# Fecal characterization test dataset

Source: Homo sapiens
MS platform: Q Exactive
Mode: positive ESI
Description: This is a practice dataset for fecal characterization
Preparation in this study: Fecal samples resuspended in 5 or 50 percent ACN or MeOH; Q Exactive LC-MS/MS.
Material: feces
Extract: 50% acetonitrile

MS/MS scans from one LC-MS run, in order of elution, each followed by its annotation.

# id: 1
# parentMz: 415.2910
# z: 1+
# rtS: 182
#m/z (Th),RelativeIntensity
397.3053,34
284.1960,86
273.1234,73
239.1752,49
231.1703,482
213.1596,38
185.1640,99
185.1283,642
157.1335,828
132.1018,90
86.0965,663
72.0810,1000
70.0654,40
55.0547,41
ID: Likely formula C20H38N4O5 ([M+H]+, ion C20H39N4O5+). Likely class: Polypeptides.
Peaks: m/z 55.0547 C4H7+; m/z 70.0654 C4H8N+; m/z 72.0810 C4H10N+; m/z 86.0965 C5H12N+; m/z 132.1018 C6H14NO2+; m/z 157.1335 C8H17N2O+; m/z 185.1283 C9H17N2O2+; m/z 185.1640 C10H21N2O+; m/z 231.1703 C11H23N2O3+ loss of C9H16N2O2; m/z 239.1752 C13H23N2O2+ loss of C7H16N2O3; m/z 284.1960 C14H26N3O3+ loss of C6H13NO2
Structure candidates for C20H38N4O5 [M+H]+, most likely first: CCC(C)C(NC(=O)C(NC(=O)C(NC(=O)C(C)N)C(C)CC)C(C)C)C(=O)O (in silico) (7%); CCC(C)C(NC(=O)C(C)N)C(=O)NC(C(=O)NC(CC(C)C)C(=O)O)C(C)C (in silico) (3%); not listed (90%)

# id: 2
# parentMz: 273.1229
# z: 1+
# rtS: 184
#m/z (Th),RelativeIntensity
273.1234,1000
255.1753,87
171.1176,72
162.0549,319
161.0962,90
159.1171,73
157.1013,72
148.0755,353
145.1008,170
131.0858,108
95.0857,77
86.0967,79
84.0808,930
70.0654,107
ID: The ion is C15H17N2O3+.
Peaks: m/z 70.0654 C4H8N+; m/z 84.0808 C5H10N+ loss of C10H7NO3; m/z 86.0967 C5H12N+ loss of C10H5NO3; m/z 95.0857 C7H11+ loss of C8H6N2O3; m/z 131.0858 C10H11+ loss of C5H6N2O3; m/z 145.1008 C11H13+ loss of C4H4N2O3; m/z 148.0755 C9H10NO+ loss of C6H7NO2; m/z 157.1013 C12H13+ loss of C3H4N2O3; m/z 159.1171 C12H15+ loss of C3H2N2O3; m/z 161.0962 C11H13O+ loss of C4H4N2O2; m/z 162.0549 C9H8NO2+ loss of C6H9NO; m/z 171.1176 C13H15+ loss of C2H2N2O3; m/z 273.1234 C15H17N2O3+ (precursor)

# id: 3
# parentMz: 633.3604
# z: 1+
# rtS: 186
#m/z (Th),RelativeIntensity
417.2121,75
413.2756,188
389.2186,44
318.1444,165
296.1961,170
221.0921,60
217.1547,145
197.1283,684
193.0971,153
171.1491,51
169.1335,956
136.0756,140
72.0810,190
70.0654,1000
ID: Likely formula C31H48N6O8 ([M+H]+, ion C31H49N6O8+).
Peaks: m/z 70.0654 C4H8N+; m/z 72.0810 C4H10N+; m/z 136.0756 C8H10NO+; m/z 169.1335 C9H17N2O+; m/z 171.1491 C9H19N2O+; m/z 193.0971 C10H13N2O2+; m/z 197.1283 C10H17N2O2+; m/z 217.1547 C10H21N2O3+; m/z 221.0921 C11H13N2O3+; m/z 296.1961 C15H26N3O3+; m/z 318.1444 C16H20N3O4+; m/z 389.2186 C20H29N4O4+; m/z 413.2756 C20H37N4O5+; m/z 417.2121 C21H29N4O5+
Structure candidates for C31H48N6O8 [M+H]+, most likely first: CC(C)C(NC(=O)C(NC(=O)C(NC(=O)C1CCCN1C(=O)C(Cc1ccc(O)cc1)NC(=O)CN)C(C)C)C(C)C)C(=O)O (in silico) (22%); not listed (78%)

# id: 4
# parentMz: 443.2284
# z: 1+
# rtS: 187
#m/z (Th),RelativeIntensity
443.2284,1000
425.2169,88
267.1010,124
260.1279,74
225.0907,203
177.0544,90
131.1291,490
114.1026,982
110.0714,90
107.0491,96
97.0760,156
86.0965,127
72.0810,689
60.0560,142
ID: Likely formula C23H30N4O5 ([M+H]+, ion C23H31N4O5+).
Peaks: m/z 72.0810 C4H10N+; m/z 86.0965 C5H12N+; m/z 97.0760 C5H9N2+; m/z 107.0491 C7H7O+; m/z 110.0714 C5H8N3+; m/z 114.1026 C5H12N3+; m/z 131.1291 C5H15N4+; m/z 177.0544 C10H9O3+; m/z 225.0907 C15H13O2+; m/z 260.1279 C15H18NO3+ loss of C8H13N3O2; m/z 267.1010 C17H15O3+ loss of C6H16N4O2; m/z 425.2169 C23H29N4O4+ loss of H2O; m/z 443.2284 C23H31N4O5+ (precursor)

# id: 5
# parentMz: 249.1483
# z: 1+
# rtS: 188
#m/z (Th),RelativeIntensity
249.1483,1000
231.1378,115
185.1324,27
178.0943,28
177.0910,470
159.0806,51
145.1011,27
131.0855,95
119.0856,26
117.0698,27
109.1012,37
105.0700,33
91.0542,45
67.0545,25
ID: Likely formula C15H20O3 ([M+H]+, ion C15H21O3+).
Peaks: m/z 67.0545 C5H7+ loss of C10H14O3; m/z 91.0542 C7H7+ loss of C8H14O3; m/z 105.0700 C8H9+ loss of C7H12O3; m/z 109.1012 C8H13+ loss of C7H8O3; m/z 117.0698 C9H9+ loss of C6H12O3; m/z 119.0856 C9H11+ loss of C6H10O3; m/z 131.0855 C10H11+ loss of C5H10O3; m/z 145.1011 C11H13+ loss of C4H8O3; m/z 159.0806 C11H11O+ loss of C4H10O2; m/z 177.0910 C11H13O2+ loss of C4H8O; m/z 185.1324 C14H17+ loss of CH2O2 + H2O; m/z 231.1378 C15H19O2+ loss of H2O; m/z 249.1483 C15H21O3+ (precursor)

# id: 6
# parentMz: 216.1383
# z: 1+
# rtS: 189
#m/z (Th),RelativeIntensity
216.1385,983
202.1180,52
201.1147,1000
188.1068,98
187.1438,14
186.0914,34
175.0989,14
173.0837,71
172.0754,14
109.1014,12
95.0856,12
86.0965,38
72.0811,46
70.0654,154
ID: Likely formula C14H17NO ([M+H]+, ion C14H18NO+).
Peaks: m/z 70.0654 C4H8N+ loss of C10H10O; m/z 72.0811 C4H10N+ loss of C10H8O; m/z 188.1068 C12H14NO+ loss of C2H4; m/z 201.1147 C13H15NO+•; m/z 216.1385 C14H18NO+ (precursor)
Structure candidates for C14H17NO [M+H]+, most likely first: 6-methoxy-4a-methyl-1,2,3,4-tetrahydrocarbazole, COc1ccc2c(c1)C1(C)CCCCC1=N2 (6%); 7-methoxy-9-methyl-1,2,3,4-tetrahydrocarbazole, COc1ccc2c3c(n(C)c2c1)CCCC3 (5%); 8-methoxy-5-methyl-2,3,4,9-tetrahydro-1H-carbazole, COc1ccc(C)c2c3c([nH]c12)CCCC3 (5%); COc1cc2c3c(c1)c(C)c(C)n3CCC2 (4%); 8-methoxy-9-methyl-1,2,3,4-tetrahydrocarbazole, COc1cccc2c3c(n(C)c12)CCCC3 (4%); not listed (76%)

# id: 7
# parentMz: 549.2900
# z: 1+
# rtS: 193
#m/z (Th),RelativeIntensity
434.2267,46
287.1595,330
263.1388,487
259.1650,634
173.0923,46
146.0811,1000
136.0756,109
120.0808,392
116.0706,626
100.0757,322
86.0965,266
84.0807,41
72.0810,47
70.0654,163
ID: Likely formula C27H40N4O8 ([M+H]+, ion C27H41N4O8+). Likely class: Carboxylic acids and derivatives.
Peaks: m/z 70.0654 C4H8N+; m/z 72.0810 C4H10N+; m/z 84.0807 C5H10N+; m/z 86.0965 C5H12N+; m/z 100.0757 C5H10NO+; m/z 116.0706 C5H10NO2+; m/z 120.0808 C8H10N+; m/z 136.0756 C8H10NO+; m/z 146.0811 C6H12NO3+; m/z 173.0923 C7H13N2O3+; m/z 259.1650 C12H23N2O4+; m/z 263.1388 C14H19N2O3+; m/z 287.1595 C13H23N2O5+

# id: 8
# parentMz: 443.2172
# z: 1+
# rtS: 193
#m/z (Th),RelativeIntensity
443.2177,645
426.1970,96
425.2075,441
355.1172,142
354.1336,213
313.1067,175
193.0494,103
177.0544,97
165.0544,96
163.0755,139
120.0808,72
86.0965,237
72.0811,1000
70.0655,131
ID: The ion is C24H31N2O6+.
Peaks: m/z 70.0655 C4H8N+; m/z 72.0811 C4H10N+; m/z 86.0965 C5H12N+; m/z 120.0808 C8H10N+; m/z 163.0755 C10H11O2+; m/z 165.0544 C9H9O3+; m/z 177.0544 C10H9O3+; m/z 193.0494 C10H9O4+; m/z 313.1067 C18H17O5+ loss of C6H14N2O; m/z 354.1336 C20H20NO5+ loss of C4H11NO; m/z 355.1172 C20H19O6+ loss of C4H12N2; m/z 425.2075 C24H29N2O5+ loss of H2O; m/z 443.2177 C24H31N2O6+ (precursor)

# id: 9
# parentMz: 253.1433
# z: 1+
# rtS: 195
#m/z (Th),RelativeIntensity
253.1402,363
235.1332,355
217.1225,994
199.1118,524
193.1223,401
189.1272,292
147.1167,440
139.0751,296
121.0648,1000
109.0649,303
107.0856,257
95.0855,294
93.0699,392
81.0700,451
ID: The ion is C14H21O4+.
Peaks: m/z 81.0700 C6H9+ loss of C8H12O4; m/z 93.0699 C7H9+ loss of C7H12O4; m/z 95.0855 C7H11+ loss of C7H10O4; m/z 107.0856 C8H11+ loss of C6H10O4; m/z 109.0649 C7H9O+ loss of C7H12O3; m/z 121.0648 C8H9O+ loss of C6H12O3; m/z 139.0751 C8H11O2+ loss of C6H10O2; m/z 147.1167 C11H15+ loss of C3H6O4; m/z 189.1272 C13H17O+ loss of CH2O2 + H2O; m/z 193.1223 C12H17O2+ loss of C2H4O2; m/z 199.1118 C14H15O+ loss of 3 H2O; m/z 217.1225 C14H17O2+ loss of 2 H2O; m/z 235.1332 C14H19O3+ loss of H2O

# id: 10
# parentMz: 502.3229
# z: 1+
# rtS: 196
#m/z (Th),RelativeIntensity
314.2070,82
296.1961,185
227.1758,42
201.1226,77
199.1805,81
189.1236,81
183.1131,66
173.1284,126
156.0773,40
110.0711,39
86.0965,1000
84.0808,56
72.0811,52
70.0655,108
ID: Likely formula C23H43N5O7 ([M+H]+, ion C23H44N5O7+).
Peaks: m/z 70.0655 C4H8N+; m/z 72.0811 C4H10N+; m/z 84.0808 C5H10N+; m/z 86.0965 C5H12N+; m/z 173.1284 C8H17N2O2+; m/z 183.1131 C9H15N2O2+; m/z 189.1236 C8H17N2O3+; m/z 199.1805 C11H23N2O+; m/z 201.1226 C9H17N2O3+; m/z 227.1758 C12H23N2O2+; m/z 296.1961 C15H26N3O3+; m/z 314.2070 C15H28N3O4+ loss of C8H16N2O3

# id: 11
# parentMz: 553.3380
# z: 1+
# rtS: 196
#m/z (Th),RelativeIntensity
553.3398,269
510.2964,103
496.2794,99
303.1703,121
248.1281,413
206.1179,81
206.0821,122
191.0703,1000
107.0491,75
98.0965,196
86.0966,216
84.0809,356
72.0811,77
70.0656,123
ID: Likely formula C31H44N4O5 ([M+H]+, ion C31H45N4O5+).
Peaks: m/z 70.0656 C4H8N+; m/z 72.0811 C4H10N+; m/z 84.0809 C5H10N+; m/z 86.0966 C5H12N+; m/z 98.0965 C6H12N+; m/z 107.0491 C7H7O+; m/z 191.0703 C11H11O3+; m/z 206.0821 C11H12NO3+; m/z 206.1179 C12H16NO2+; m/z 248.1281 C14H18NO3+; m/z 303.1703 C17H23N2O3+; m/z 496.2794 C28H38N3O5+ loss of C3H7N; m/z 510.2964 C29H40N3O5+ loss of C2H5N; m/z 553.3398 C31H45N4O5+ (precursor)

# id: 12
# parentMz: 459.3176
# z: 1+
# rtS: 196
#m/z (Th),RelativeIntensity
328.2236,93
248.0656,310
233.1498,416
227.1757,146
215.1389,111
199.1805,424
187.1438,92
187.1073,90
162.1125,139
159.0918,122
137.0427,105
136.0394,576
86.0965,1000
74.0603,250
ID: Likely formula C22H42N4O6 ([M+H]+, ion C22H43N4O6+).
Peaks: m/z 74.0603 C3H8NO+; m/z 86.0965 C5H12N+; m/z 136.0394 C7H6NO2+; m/z 159.0918 C10H11N2+; m/z 162.1125 C7H16NO3+; m/z 187.1073 C8H15N2O3+; m/z 187.1438 C9H19N2O2+; m/z 199.1805 C11H23N2O+; m/z 215.1389 C10H19N2O3+; m/z 227.1757 C12H23N2O2+; m/z 233.1498 C10H21N2O4+; m/z 328.2236 C16H30N3O4+ loss of C6H13NO2

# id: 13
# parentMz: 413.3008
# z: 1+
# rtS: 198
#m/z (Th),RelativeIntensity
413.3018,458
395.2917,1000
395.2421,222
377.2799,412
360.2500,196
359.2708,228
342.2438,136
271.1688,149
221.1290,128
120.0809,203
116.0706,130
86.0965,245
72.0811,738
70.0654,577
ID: Likely formula C22H40N2O5 ([M+H]+, ion C22H41N2O5+).
Peaks: m/z 70.0654 C4H8N+; m/z 72.0811 C4H10N+; m/z 86.0965 C5H12N+; m/z 116.0706 C5H10NO2+; m/z 120.0809 C8H10N+; m/z 221.1290 C12H17N2O2+ loss of C10H24O3; m/z 342.2438 C22H32NO2+ loss of H9NO3; m/z 377.2799 C22H37N2O3+ loss of 2 H2O; m/z 395.2917 C22H39N2O4+ loss of H2O; m/z 413.3018 C22H41N2O5+ (precursor)

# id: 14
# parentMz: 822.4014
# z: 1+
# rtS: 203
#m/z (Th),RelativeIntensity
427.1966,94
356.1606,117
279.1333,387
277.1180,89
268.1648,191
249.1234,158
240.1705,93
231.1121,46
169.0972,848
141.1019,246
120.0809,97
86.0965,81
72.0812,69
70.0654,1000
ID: Likely formula C41H55N7O11 ([M+H]+, ion C41H56N7O11+).
Peaks: m/z 70.0654 C4H8N+; m/z 72.0812 C4H10N+; m/z 86.0965 C5H12N+; m/z 120.0809 C8H10N+; m/z 141.1019 C7H13N2O+; m/z 169.0972 C8H13N2O2+; m/z 231.1121 C13H15N2O2+; m/z 240.1705 C12H22N3O2+; m/z 249.1234 C13H17N2O3+; m/z 268.1648 C13H22N3O3+; m/z 277.1180 C14H17N2O4+; m/z 279.1333 C14H19N2O4+

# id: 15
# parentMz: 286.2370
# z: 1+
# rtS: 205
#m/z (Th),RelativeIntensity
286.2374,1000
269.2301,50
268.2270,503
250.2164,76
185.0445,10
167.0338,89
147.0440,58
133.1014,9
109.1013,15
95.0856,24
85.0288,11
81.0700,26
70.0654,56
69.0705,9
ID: Likely formula C16H31NO3 ([M+H]+, ion C16H32NO3+).
Peaks: m/z 70.0654 C4H8N+; m/z 81.0700 C6H9+; m/z 95.0856 C7H11+ loss of C9H21NO3; m/z 250.2164 C16H28NO+ loss of 2 H2O; m/z 268.2270 C16H30NO2+ loss of H2O; m/z 286.2374 C16H32NO3+ (precursor)
Structure candidates for C16H31NO3 [M+H]+, most likely first: CC1NC(CCCCCCCCCC(=O)O)CCC1O (in silico) (13%); not listed (87%)

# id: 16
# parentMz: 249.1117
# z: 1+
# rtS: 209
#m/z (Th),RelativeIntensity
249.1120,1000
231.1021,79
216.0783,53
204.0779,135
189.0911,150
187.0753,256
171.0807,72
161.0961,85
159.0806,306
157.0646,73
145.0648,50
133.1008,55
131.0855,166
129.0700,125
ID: The ion is C14H17O4+.
Peaks: m/z 129.0700 C10H9+ loss of C4H8O4; m/z 131.0855 C10H11+ loss of C4H6O4; m/z 133.1008 C10H13+ loss of C4H4O4; m/z 145.0648 C10H9O+ loss of C4H8O3; m/z 157.0646 C11H9O+ loss of C3H8O3; m/z 159.0806 C11H11O+ loss of C3H6O3; m/z 161.0961 C11H13O+ loss of C3H4O3; m/z 171.0807 C12H11O+ loss of C2H6O3; m/z 187.0753 C12H11O2+ loss of C2H6O2; m/z 189.0911 C12H13O2+ loss of C2H4O2; m/z 204.0779 C12H12O3+•; m/z 216.0783 C13H12O3+•; m/z 231.1021 C14H15O3+ loss of H2O; m/z 249.1120 C14H17O4+ (precursor)

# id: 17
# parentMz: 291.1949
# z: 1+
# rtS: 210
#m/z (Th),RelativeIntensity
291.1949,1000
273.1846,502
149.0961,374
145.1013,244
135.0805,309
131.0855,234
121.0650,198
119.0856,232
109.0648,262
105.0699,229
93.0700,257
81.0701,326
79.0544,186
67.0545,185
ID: The ion is C18H27O3+.
Peaks: m/z 67.0545 C5H7+; m/z 79.0544 C6H7+; m/z 81.0701 C6H9+; m/z 93.0700 C7H9+ loss of C11H18O3; m/z 105.0699 C8H9+ loss of C10H18O3; m/z 109.0648 C7H9O+ loss of C11H18O2; m/z 119.0856 C9H11+ loss of C9H16O3; m/z 121.0650 C8H9O+ loss of C10H18O2; m/z 131.0855 C10H11+ loss of C8H16O3; m/z 135.0805 C9H11O+ loss of C9H16O2; m/z 145.1013 C11H13+ loss of C7H14O3; m/z 149.0961 C10H13O+ loss of C8H14O2; m/z 273.1846 C18H25O2+ loss of H2O; m/z 291.1949 C18H27O3+ (precursor)

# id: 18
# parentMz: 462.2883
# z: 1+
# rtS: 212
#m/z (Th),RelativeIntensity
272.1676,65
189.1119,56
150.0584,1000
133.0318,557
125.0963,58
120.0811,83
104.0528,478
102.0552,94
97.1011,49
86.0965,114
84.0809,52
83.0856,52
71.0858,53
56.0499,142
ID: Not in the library, but it fragments like 3-hydroxyhexadecanoyl methionine (CCCCCCCCCCCCCC(O)CC(=O)NC(CCSC)C(=O)O) offset by +58.0055 = +C2H2O2. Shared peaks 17, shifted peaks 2. Ion C23H44NO6S+, neutral C23H43NO6S. The link is tentative.
Peaks: m/z 56.0499 C3H6N+; m/z 71.0858 C5H11+; m/z 83.0856 C6H11+; m/z 97.1011 C7H13+; m/z 102.0552 C4H8NO2+; m/z 104.0528 C4H10NS+; m/z 125.0963 C8H13O+; m/z 133.0318 C5H9O2S+; m/z 150.0584 C5H12NO2S+

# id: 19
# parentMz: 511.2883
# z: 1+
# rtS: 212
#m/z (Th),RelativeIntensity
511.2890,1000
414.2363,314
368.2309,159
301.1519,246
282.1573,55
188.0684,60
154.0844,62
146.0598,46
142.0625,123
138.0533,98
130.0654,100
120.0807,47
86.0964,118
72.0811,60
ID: Likely formula C26H40N4O5 ([M+Na]+, ion C26H40N4NaO5+).
Peaks: m/z 72.0811 C4H10N+; m/z 86.0964 C5H12N+; m/z 120.0807 C8H10N+; m/z 130.0654 C9H8N+; m/z 138.0533 C5H9NNaO2+; m/z 142.0625 C8H9NNa+; m/z 146.0598 C9H8NO+; m/z 154.0844 C6H13NNaO2+; m/z 188.0684 C9H11NNaO2+; m/z 282.1573 C15H21N3NaO+; m/z 301.1519 C15H22N2NaO3+; m/z 368.2309 C20H31N3NaO2+ loss of C6H9NO3; m/z 414.2363 C21H33N3NaO4+ loss of C5H7NO; m/z 511.2890 C26H40N4NaO5+ (precursor)

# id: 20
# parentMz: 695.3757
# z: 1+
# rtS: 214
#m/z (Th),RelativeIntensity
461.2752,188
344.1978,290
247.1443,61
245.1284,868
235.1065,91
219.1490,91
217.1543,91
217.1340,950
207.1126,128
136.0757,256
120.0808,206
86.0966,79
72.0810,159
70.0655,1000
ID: Likely formula C36H50N6O8 ([M+H]+, ion C36H51N6O8+).
Peaks: m/z 70.0655 C4H8N+; m/z 72.0810 C4H10N+; m/z 86.0966 C5H12N+; m/z 120.0808 C8H10N+; m/z 136.0757 C8H10NO+; m/z 207.1126 C11H15N2O2+; m/z 217.1340 C13H17N2O+; m/z 217.1543 C10H21N2O3+; m/z 219.1490 C13H19N2O+; m/z 245.1284 C14H17N2O2+; m/z 247.1443 C14H19N2O2+; m/z 344.1978 C19H26N3O3+; m/z 461.2752 C24H37N4O5+
Structure candidates for C36H50N6O8 [M+H]+, most likely first: CC(NC(=O)C(N)Cc1ccc(O)cc1)C(=O)N1CCCC1C(=O)NC(Cc1ccccc1)C(=O)NC(C(=O)NC(C(=O)O)C(C)C)C(C)C (in silico) (23%); not listed (77%)

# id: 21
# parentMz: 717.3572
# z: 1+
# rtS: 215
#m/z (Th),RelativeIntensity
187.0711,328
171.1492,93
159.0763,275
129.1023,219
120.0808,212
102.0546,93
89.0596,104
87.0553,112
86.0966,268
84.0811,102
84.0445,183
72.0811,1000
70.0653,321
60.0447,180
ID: Likely formula C36H50N6O8 ([M+Na]+, ion C36H50N6NaO8+). Likely class: Polypeptides. This ion alone may not settle the call.
Peaks: m/z 60.0447 C2H6NO+; m/z 70.0653 C4H8N+; m/z 72.0811 C4H10N+; m/z 84.0445 C4H6NO+; m/z 84.0811 C5H10N+; m/z 86.0966 C5H12N+; m/z 87.0553 C3H7N2O+; m/z 102.0546 C4H8NO2+; m/z 120.0808 C8H10N+; m/z 129.1023 C6H13N2O+; m/z 159.0763 C6H11N2O3+; m/z 171.1492 C9H19N2O+

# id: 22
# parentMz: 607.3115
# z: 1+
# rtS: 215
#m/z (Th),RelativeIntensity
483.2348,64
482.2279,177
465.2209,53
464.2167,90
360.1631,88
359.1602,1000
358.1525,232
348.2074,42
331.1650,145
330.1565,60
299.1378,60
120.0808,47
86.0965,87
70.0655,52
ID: Likely formula C33H42N4O7 ([M+H]+, ion C33H43N4O7+).
Peaks: m/z 70.0655 C4H8N+; m/z 86.0965 C5H12N+; m/z 120.0808 C8H10N+; m/z 299.1378 C17H19N2O3+; m/z 331.1650 C18H23N2O4+; m/z 348.2074 C22H26N3O+; m/z 358.1525 C19H22N2O5+•; m/z 359.1602 C19H23N2O5+; m/z 464.2167 C26H30N3O5+ loss of C7H13NO2; m/z 482.2279 C26H32N3O6+ loss of C7H11NO

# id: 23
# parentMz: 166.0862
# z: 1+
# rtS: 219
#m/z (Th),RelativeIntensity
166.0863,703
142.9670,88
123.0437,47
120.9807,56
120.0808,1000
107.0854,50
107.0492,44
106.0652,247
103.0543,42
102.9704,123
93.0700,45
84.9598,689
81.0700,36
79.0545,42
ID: Likely formula C9H11NO2 ([M+H]+, ion C9H12NO2+).
Peaks: m/z 79.0545 C6H7+ loss of C3H5NO2; m/z 93.0700 C7H9+ loss of C2H3NO2; m/z 103.0543 C8H7+ loss of CH5NO2; m/z 106.0652 C7H8N+ loss of C2H4O2; m/z 107.0492 C7H7O+ loss of C2H5NO; m/z 107.0854 C8H11+ loss of CHNO2; m/z 120.0808 C8H10N+ loss of CH2O2; m/z 123.0437 C7H7O2+ loss of C2H5N; m/z 166.0863 C9H12NO2+ (precursor)
Structure candidates for C9H11NO2 [M+H]+, most likely first: Phenylalanine, NC(Cc1ccccc1)C(=O)O (41%); not listed (59%)

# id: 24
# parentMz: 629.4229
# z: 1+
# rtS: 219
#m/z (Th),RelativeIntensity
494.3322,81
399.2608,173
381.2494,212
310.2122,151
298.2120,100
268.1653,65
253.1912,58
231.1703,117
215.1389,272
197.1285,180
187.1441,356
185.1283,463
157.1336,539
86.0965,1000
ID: Likely formula C30H56N6O8 ([M+H]+, ion C30H57N6O8+).
Peaks: m/z 86.0965 C5H12N+; m/z 157.1336 C8H17N2O+; m/z 185.1283 C9H17N2O2+; m/z 187.1441 C9H19N2O2+; m/z 197.1285 C10H17N2O2+; m/z 215.1389 C10H19N2O3+; m/z 231.1703 C11H23N2O3+; m/z 253.1912 C14H25N2O2+; m/z 268.1653 C13H22N3O3+; m/z 298.2120 C15H28N3O3+; m/z 310.2122 C16H28N3O3+; m/z 399.2608 C19H35N4O5+; m/z 494.3322 C25H44N5O5+ loss of C5H13NO3

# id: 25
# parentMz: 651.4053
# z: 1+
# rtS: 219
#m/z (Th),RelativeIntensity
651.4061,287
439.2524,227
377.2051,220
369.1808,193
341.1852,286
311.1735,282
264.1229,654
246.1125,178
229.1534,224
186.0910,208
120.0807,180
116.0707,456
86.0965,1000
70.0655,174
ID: Likely formula C30H56N6O8 ([M+Na]+, ion C30H56N6NaO8+). This ion alone may not settle the call.
Peaks: m/z 70.0655 C4H8N+; m/z 86.0965 C5H12N+; m/z 116.0707 C5H10NO2+; m/z 120.0807 C8H10N+; m/z 186.0910 C12H12NO+; m/z 246.1125 C14H16NO3+; m/z 311.1735 C17H24N2NaO2+; m/z 341.1852 C20H25N2O3+; m/z 377.2051 C18H30N2NaO5+; m/z 651.4061 C30H56N6NaO8+ (precursor)

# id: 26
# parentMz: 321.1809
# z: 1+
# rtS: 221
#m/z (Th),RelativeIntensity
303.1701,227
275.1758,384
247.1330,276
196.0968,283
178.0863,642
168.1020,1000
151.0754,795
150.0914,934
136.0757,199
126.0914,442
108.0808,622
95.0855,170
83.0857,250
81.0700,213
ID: Likely formula C17H24N2O4 ([M+H]+, ion C17H25N2O4+).
Peaks: m/z 81.0700 C6H9+; m/z 83.0857 C6H11+; m/z 95.0855 C7H11+; m/z 108.0808 C7H10N+; m/z 126.0914 C7H12NO+ loss of C10H13NO3; m/z 136.0757 C8H10NO+ loss of C9H15NO3; m/z 150.0914 C9H12NO+ loss of C8H13NO3; m/z 151.0754 C9H11O2+ loss of C8H14N2O2; m/z 168.1020 C9H14NO2+ loss of C8H11NO2; m/z 178.0863 C10H12NO2+ loss of C7H13NO2; m/z 196.0968 C10H14NO3+ loss of C7H11NO; m/z 247.1330 C15H19O3+ loss of C2H6N2O; m/z 275.1758 C16H23N2O2+ loss of CH2O2; m/z 303.1701 C17H23N2O3+ loss of H2O

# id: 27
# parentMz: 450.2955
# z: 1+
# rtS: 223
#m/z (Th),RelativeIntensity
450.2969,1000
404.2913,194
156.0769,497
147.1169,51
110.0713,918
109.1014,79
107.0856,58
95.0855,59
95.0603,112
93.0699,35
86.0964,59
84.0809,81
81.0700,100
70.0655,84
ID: Ion formula probably C24H40N3O5+.
Peaks: m/z 70.0655 C4H8N+; m/z 81.0700 C6H9+; m/z 84.0809 C5H10N+; m/z 86.0964 C5H12N+; m/z 95.0603 C5H7N2+; m/z 95.0855 C7H11+; m/z 107.0856 C8H11+; m/z 109.1014 C8H13+; m/z 110.0713 C5H8N3+; m/z 147.1169 C11H15+; m/z 156.0769 C6H10N3O2+; m/z 404.2913 C23H38N3O3+ loss of CH2O2; m/z 450.2969 C24H40N3O5+ (precursor)

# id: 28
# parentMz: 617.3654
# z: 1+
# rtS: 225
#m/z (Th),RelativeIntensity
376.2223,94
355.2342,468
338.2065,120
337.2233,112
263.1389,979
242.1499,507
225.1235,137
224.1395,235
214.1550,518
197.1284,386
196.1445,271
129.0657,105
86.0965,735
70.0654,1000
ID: Likely formula C31H48N6O7 ([M+H]+, ion C31H49N6O7+).
Peaks: m/z 70.0654 C4H8N+; m/z 86.0965 C5H12N+; m/z 129.0657 C5H9N2O2+; m/z 196.1445 C10H18N3O+; m/z 197.1284 C10H17N2O2+; m/z 214.1550 C10H20N3O2+; m/z 224.1395 C11H18N3O2+; m/z 225.1235 C11H17N2O3+; m/z 242.1499 C11H20N3O3+; m/z 263.1389 C14H19N2O3+; m/z 338.2065 C17H28N3O4+; m/z 355.2342 C17H31N4O4+; m/z 376.2223 C20H30N3O4+

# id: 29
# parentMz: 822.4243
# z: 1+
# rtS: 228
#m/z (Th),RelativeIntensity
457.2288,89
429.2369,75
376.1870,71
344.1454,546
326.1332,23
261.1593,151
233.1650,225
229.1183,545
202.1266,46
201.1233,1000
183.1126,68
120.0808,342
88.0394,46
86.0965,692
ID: Likely formula C38H59N7O13 ([M+H]+, ion C38H60N7O13+).
Peaks: m/z 86.0965 C5H12N+; m/z 88.0394 C3H6NO2+; m/z 120.0808 C8H10N+; m/z 183.1126 C9H15N2O2+; m/z 201.1233 C9H17N2O3+; m/z 229.1183 C10H17N2O4+; m/z 233.1650 C14H21N2O+; m/z 261.1593 C15H21N2O2+

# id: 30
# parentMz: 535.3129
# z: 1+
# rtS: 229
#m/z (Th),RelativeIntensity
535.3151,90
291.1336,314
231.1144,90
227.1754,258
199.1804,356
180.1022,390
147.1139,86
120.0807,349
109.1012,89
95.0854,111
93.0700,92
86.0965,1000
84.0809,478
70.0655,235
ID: Likely formula C27H42N4O7 ([M+H]+, ion C27H43N4O7+).
Peaks: m/z 70.0655 C4H8N+; m/z 84.0809 C5H10N+; m/z 86.0965 C5H12N+; m/z 93.0700 C7H9+; m/z 95.0854 C7H11+; m/z 109.1012 C8H13+; m/z 120.0807 C8H10N+; m/z 180.1022 C10H14NO2+; m/z 199.1804 C11H23N2O+; m/z 227.1754 C12H23N2O2+; m/z 291.1336 C15H19N2O4+; m/z 535.3151 C27H43N4O7+ (precursor)

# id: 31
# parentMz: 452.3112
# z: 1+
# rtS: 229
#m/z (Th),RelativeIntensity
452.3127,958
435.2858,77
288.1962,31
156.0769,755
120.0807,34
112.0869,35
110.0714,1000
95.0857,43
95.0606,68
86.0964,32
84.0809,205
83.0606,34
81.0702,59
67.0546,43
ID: Level 4: C24H42N3O5+.
Peaks: m/z 67.0546 C5H7+; m/z 81.0702 C6H9+; m/z 84.0809 C5H10N+; m/z 95.0606 C5H7N2+; m/z 95.0857 C7H11+; m/z 110.0714 C5H8N3+; m/z 156.0769 C6H10N3O2+; m/z 435.2858 C24H39N2O5+ loss of NH3; m/z 452.3127 C24H42N3O5+ (precursor)

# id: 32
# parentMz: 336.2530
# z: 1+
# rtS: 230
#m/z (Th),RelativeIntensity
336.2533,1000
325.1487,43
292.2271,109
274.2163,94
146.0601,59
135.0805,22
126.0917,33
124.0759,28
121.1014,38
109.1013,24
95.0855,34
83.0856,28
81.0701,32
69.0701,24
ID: The ion is C20H34NO3+.
Peaks: m/z 69.0701 C5H9+; m/z 81.0701 C6H9+; m/z 83.0856 C6H11+; m/z 95.0855 C7H11+; m/z 109.1013 C8H13+; m/z 121.1014 C9H13+; m/z 124.0759 C7H10NO+; m/z 126.0917 C7H12NO+; m/z 135.0805 C9H11O+; m/z 146.0601 C9H8NO+ loss of C11H26O2; m/z 274.2163 C18H28NO+ loss of C2H6O2; m/z 292.2271 C18H30NO2+ loss of C2H4O; m/z 336.2533 C20H34NO3+ (precursor)

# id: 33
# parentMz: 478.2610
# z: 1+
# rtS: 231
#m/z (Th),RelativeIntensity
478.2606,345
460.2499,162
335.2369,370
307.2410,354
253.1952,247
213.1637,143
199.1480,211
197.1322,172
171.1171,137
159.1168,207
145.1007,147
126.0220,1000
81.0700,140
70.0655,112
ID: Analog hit: (((3a,23R)-3,23-dihydroxy-24-oxocholan-24-yl)amino)ethanesulfonic acid | CC(CC(O)C(=O)NCCS(=O)(=O)O)C1CCC2C3CCC4CC(O)CCC4(C)C3CCC12C | [M+H-H2O]+ | delta -4.0313 | -H4. 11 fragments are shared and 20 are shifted. That gives C26H40NO5S+. The link is tentative.
Peaks: m/z 126.0220 C2H8NO3S+; m/z 145.1007 C11H13+; m/z 159.1168 C12H15+; m/z 171.1171 C13H15+; m/z 197.1322 C15H17+; m/z 199.1480 C15H19+; m/z 213.1637 C16H21+; m/z 253.1952 C19H25+; m/z 307.2410 C23H31+ loss of C3H9NO5S; m/z 335.2369 C24H31O+ loss of C2H9NO4S; m/z 460.2499 C26H38NO4S+ loss of H2O; m/z 478.2606 C26H40NO5S+ (precursor)
